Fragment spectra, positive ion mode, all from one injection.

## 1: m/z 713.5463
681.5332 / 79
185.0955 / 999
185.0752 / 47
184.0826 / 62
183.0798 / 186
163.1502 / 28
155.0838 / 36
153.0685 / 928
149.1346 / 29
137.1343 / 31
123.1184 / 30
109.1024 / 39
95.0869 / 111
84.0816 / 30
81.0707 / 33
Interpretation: Not annotated. Retention time: 10.7 min.

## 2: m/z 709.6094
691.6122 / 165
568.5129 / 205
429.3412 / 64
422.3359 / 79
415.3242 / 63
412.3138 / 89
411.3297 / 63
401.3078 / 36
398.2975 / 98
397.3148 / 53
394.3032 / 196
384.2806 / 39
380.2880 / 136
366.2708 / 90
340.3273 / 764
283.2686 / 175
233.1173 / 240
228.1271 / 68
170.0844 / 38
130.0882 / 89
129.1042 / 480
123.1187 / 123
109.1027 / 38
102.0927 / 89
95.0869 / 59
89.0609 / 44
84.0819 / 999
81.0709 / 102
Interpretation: Not annotated. Retention time: 10.7 min.

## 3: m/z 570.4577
385.2073 / 34
371.2277 / 369 [C16H35O9+]
327.2013 / 41 [C14H31O8+]
283.1756 / 42 [C12H27O7+]
221.1385 / 26
177.1122 / 137 [C8H17O4+]
133.0859 / 623 [C6H13O3+]
131.0703 / 27
103.0389 / 130 [C4H7O3+]
89.0596 / 999 [C4H9O2+]
87.0439 / 83 [C4H7O2+]
Interpretation: Likely formula C29H60O9 ([M+NH4]+, ion C29H64NO9+). Retention time: 10.7 min.
Ranked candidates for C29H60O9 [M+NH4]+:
  CCCCCCCCCCCC(C)OCCOCCOCCOCCOCCOCCOCCOCCO: 0.26
  CCCCCCCCCCCCCOCCOCCOCCOCCOCCOCCOCCOCCO: 0.14
  CCCCCCCCCCC(CC)OCCOCCOCCOCCOCCOCCOCCOCCO (in silico): 0.04
  CCCCCCC(CCCCCC)OCCOCCOCCOCCOCCOCCOCCOCCO (in silico): 0.03
  something else: 0.53

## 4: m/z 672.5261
672.5309 / 98 [precursor]
654.5388 / 22
459.2799 / 314 [C20H43O11+]
415.2541 / 32
371.2282 / 27
283.1765 / 21
221.1387 / 39
177.1122 / 148 [C8H17O4+]
133.0859 / 650 [C6H13O3+]
131.0704 / 23
89.0596 / 999 [C4H9O2+]
87.0440 / 85 [C4H7O2+]
Interpretation: Likely formula C34H70O11 ([M+NH4]+, ion C34H74NO11+). Retention time: 10.7 min.
Ranked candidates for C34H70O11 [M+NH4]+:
  CCCCCCCCCCCCCCOCCOCCOCCOCCOCCOCCOCCOCCOCCOCCO: 0.28
  CCCCCCCCCCCCC(C)OCCOCCOCCOCCOCCOCCOCCOCCOCCOCCO (in silico): 0.05
  something else: 0.67

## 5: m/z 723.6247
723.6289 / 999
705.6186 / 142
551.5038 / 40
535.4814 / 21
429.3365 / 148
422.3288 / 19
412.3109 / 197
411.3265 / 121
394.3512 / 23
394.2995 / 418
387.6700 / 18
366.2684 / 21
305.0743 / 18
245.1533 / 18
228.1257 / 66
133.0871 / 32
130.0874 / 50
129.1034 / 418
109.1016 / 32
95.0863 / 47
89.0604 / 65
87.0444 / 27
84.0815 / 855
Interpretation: Unknown. Retention time: 10.8 min.

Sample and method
Sample origin: Streptomyces coelicolor
MS platform: Orbitrap ID-X
Study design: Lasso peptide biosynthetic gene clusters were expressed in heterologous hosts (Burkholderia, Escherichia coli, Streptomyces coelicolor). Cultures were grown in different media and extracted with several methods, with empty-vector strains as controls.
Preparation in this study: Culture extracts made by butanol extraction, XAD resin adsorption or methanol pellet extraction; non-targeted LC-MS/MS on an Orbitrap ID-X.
Run details: extract: butanol; method: Orbitrap ID-X LC-MS/MS
Dataset: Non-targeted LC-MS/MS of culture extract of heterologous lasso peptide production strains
